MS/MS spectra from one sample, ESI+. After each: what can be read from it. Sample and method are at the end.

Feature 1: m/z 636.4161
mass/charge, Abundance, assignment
177.1116, 22, C8H17O4+
175.0963, 4, 
133.0855, 91, C6H13O3+
131.0698, 6, C6H11O3+
107.0696, 8, C4H11O3+
89.0593, 100, C4H9O2+
87.0435, 10, C4H7O2+
Call: Ion C28H62NO14+, likely [M+NH4]+ of C28H58O14; structure open. Class: Organooxygen compounds. (p = 0.93). tR 4.2 min.
Candidates for C28H58O14 [M+NH4]+, with the chance of each: CCOCCOCCOCCOCCOCCOCCOCCOCCOCCOCCOCCOCCOCCO (0.19); OCCOCCOCCOCCOCCOCCOCCCCOCCOCCOCCOCCOCCOCCO (in silico) (0.13); none of these (0.68)

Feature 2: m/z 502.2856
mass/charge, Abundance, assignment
502.2849, 3, C21H44NO12+ (precursor)
259.0954, 9, C15H15O4+
177.1114, 2, 
163.0956, 3, 
161.0806, 16, C7H13O4+
147.1010, 3, 
147.0647, 7, C6H11O4+
133.0855, 12, C6H13O3+
131.0704, 3, 
118.0575, 6, 
117.0542, 100, C5H9O3+
113.0595, 3, 
107.0695, 2, 
103.0749, 7, C5H11O2+
103.0385, 43, C4H7O3+
89.0592, 12, C4H9O2+
87.0436, 4, 
59.0491, 3, 
Call: Ion C21H44NO12+, likely [M+NH4]+ of C21H40O12; structure open. Class: Carboxylic acids and derivatives. (p = 0.98). tR 4.2 min.
Candidates for C21H40O12 [M+NH4]+, with the chance of each: COC(=O)CCOCCOCCOCCOCCOCCOCCOCCOCC(=O)OC (0.12); CCOC(=O)COCCOCCOCCOCCOCCOCCOCCOCC(=O)OC (in silico) (0.11); COC(=O)CCOCCOCCOCCOCCOCCOCCOCCOCCC(=O)O (0.06); CCOC(=O)CCOCCOCCOCCOCCOCCOCCOCCOCC(=O)O (0.04); none of these (0.67)

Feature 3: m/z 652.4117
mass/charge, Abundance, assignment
177.1118, 19, C8H17O4+
175.0962, 4, C8H15O4+
133.0856, 92, C6H13O3+
131.0700, 6, C6H11O3+
130.0858, 2, 
107.0699, 7, 
89.0593, 100, C4H9O2+
87.0436, 13, C4H7O2+
Call: [M+NH4]+ of C28H58O15. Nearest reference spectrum HO-PEG14-OH, OCCOCCOCCOCCOCCOCCOCCOCCOCCOCCOCCOCCOCCOCCO; the fit is partial, so an isomer is as likely. tR 4.3 min.

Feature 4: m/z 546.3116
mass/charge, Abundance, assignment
528.2228, 18, 
514.1471, 4, 
475.9561, 5, 
452.2527, 5, 
344.4208, 5, 
325.6978, 4, 
315.1348, 4, 
291.0923, 5, 
283.1693, 5, 
230.0912, 5, 
205.0846, 4, C12H13O3+
204.8163, 4, 
184.0740, 9, 
177.9198, 5, 
168.0652, 8, C8H10NO3+
161.7960, 5, 
161.0805, 14, C7H13O4+
159.0652, 9, C7H11O4+
147.0650, 9, C6H11O4+
133.0856, 21, C6H13O3+
124.0749, 7, 
117.0542, 100, C5H9O3+
103.0386, 41, C4H7O3+
99.0442, 4, 
89.0593, 17, C4H9O2+
87.0439, 12, C4H7O2+
85.9500, 4, 
84.9253, 4, 
71.9953, 4, 
Call: Ion C23H48NO13+, likely [M+NH4]+ of C23H44O13; structure open. (p = 0.94). tR 4.4 min.
Candidates for C23H44O13 [M+NH4]+, with the chance of each: COC(=O)COCCOCCOCCOCCOCCOCCOCCOCCOCCOC(C)=O (0.10); COC(=O)CCOCCOCCOCCOCCOCCOCCOCCOCCOCC(=O)OC (0.06); none of these (0.84)

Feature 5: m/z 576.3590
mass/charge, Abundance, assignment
177.1118, 7, C8H17O4+
161.0805, 11, C7H13O4+
134.0892, 3, 
133.0856, 30, C6H13O3+
131.0704, 2, 
118.0574, 5, 
117.0542, 100, C5H9O3+
89.0593, 30, C4H9O2+
87.0435, 4, C4H7O2+
59.0494, 3, 
Call: Ion C25H54NO13+, likely [M+NH4]+ of C25H50O13; structure open. (p = 0.99). tR 4.5 min.
Candidates for C25H50O13 [M+NH4]+, with the chance of each: CCOCCOCCOCCOCCOCCOCCOCCOCCOCCOCCOCC(=O)OC (0.29); CCOC(=O)CCOCCOCCOCCOCCOCCOCCOCCOCCOCCOCCO (0.06); none of these (0.65)

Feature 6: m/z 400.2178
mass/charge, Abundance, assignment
162.0838, 2, 
161.0805, 12, C7H13O4+
118.0575, 14, 
117.0543, 100, C5H9O3+
59.0488, 3, 
Call: Ion C16H34NO10+, likely [M+NH4]+ of C16H30O10; structure open. Class: Carboxylic acids and derivatives. (p = 0.97). tR 4.5 min.
Candidates for C16H30O10 [M+NH4]+, with the chance of each: COC(=O)COCCOCCOCCOCCOCCOCC(=O)OC (0.47); O=C(O)CCOCCOCCOCCOCCOCCOCCC(=O)O (0.04); none of these (0.49)

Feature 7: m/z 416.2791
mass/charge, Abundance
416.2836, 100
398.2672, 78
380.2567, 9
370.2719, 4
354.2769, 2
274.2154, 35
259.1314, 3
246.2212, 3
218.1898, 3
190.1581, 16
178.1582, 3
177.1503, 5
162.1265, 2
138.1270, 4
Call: Unassigned. tR 4.7 min.

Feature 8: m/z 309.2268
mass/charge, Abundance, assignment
292.1510, 3, 
291.1613, 7, 
291.1190, 3, 
281.1546, 3, 
281.1156, 3, 
278.1378, 2, 
278.1011, 2, 
277.1515, 2, 
274.1327, 3, 
263.1429, 2, 
263.1215, 3, 
249.1084, 4, 
245.1532, 2, 
245.1160, 3, 
231.1011, 4, 
217.1216, 2, 
203.1069, 3, 
189.0908, 3, 
175.1324, 11, C9H19O3+ loss of C6H14O3
135.1008, 3, 
118.0938, 3, 
117.0906, 75, C6H13O2+ loss of C9H20O4
115.0750, 4, C6H11O2+ loss of C9H22O4
101.0954, 3, 
99.0800, 5, C6H11O+
59.0488, 100, C3H7O+
57.0332, 5, C3H5O+
Call: Ion C15H33O6+, likely [M+H]+ of C15H32O6; structure open. (p = 0.97). tR 5.0 min.
Candidates for C15H32O6 [M+H]+, with the chance of each: PPG (5), CC(O)COC(C)COC(C)COC(C)COC(C)CO (0.30); CC(O)COCC(C)OC(C)COCC(C)OC(C)CO (0.04); CC(O)COC(C)COCC(C)OCC(C)OCC(C)O (0.04); none of these (0.62)

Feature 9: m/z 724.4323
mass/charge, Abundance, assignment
177.1117, 5, C8H17O4+
161.0802, 10, C7H13O4+
133.0853, 30, C6H13O3+
131.0697, 3, 
117.0903, 3, 
117.0540, 100, C5H9O3+
113.0590, 3, 
107.0696, 2, 
89.0592, 34, C4H9O2+
87.0435, 12, C4H7O2+
59.0487, 5, C3H7O+
Call: Ion C31H66NO17+, likely [M+NH4]+ of C31H62O17; structure open. Class: Carboxylic acids and derivatives. (p = 0.96). tR 5.0 min.
Candidates for C31H62O17 [M+NH4]+, with the chance of each: COC(=O)COCCOCCOCCOCCOCCOCCOCCOCCOCCOCCOCCOCCOCCOCCO (0.44); O=C(O)CCOCCOCCOCCOCCOCCOCCOCCOCCOCCOCCOCCOCCOCCOCCO (0.09); none of these (0.47)

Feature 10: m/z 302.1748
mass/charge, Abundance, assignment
302.1742, 99, C18H24NO3+ (precursor)
284.2210, 4, 
267.1371, 23, C18H19O2+ loss of H2O + NH3
255.1372, 3, 
241.1216, 3, 
168.1014, 3, 
135.0799, 100, C9H11O+ loss of C9H13NO2
74.0596, 10, C3H8NO+
Call: The ion is C18H24NO3+. Class: Benzene and substituted derivatives. (p = 1.00). tR 5.0 min.

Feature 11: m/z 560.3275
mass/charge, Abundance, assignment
187.0955, 3, 
184.0721, 3, 
161.0810, 11, C7H13O4+
133.0857, 6, C6H13O3+
117.0542, 100, C5H9O3+
113.0586, 2, 
101.0585, 3, 
89.0591, 4, C4H9O2+
59.0489, 5, C3H7O+
Call: Ion C24H50NO13+, likely [M+NH4]+ of C24H46O13; structure open. (p = 0.96). tR 5.1 min.
Candidates for C24H46O13 [M+NH4]+, with the chance of each: CCOC(=O)CCOCCOCCOCCOCCOCCOCCOCCOCCOCC(=O)OC (0.39); COC(=O)CCOCCOCCOCCOCCOCCOCCOCCOCCOCCC(=O)OC (0.05); none of these (0.56)

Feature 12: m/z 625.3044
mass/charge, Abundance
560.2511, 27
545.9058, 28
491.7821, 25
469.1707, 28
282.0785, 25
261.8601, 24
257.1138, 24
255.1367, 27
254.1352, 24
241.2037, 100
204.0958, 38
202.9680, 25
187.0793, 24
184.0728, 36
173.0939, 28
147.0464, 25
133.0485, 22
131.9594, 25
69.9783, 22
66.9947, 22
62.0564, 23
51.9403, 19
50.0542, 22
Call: Unassigned. tR 5.4 min.

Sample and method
Source given for the study: environmental samples
Acquired on: LTQ Orbitrap Elite
Study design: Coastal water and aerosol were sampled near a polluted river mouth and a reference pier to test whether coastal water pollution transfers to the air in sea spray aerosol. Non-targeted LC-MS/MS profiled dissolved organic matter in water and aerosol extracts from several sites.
Sample: latitude and longitude as deposited: 32.58 N, 117.14 W; extract: PPL solid-phase extraction; method: LC-MS/MS positive mode, LTQ Orbitrap Elite; setting: pier ocean water; site: Imperial Beach; material: seawater or river water
Study: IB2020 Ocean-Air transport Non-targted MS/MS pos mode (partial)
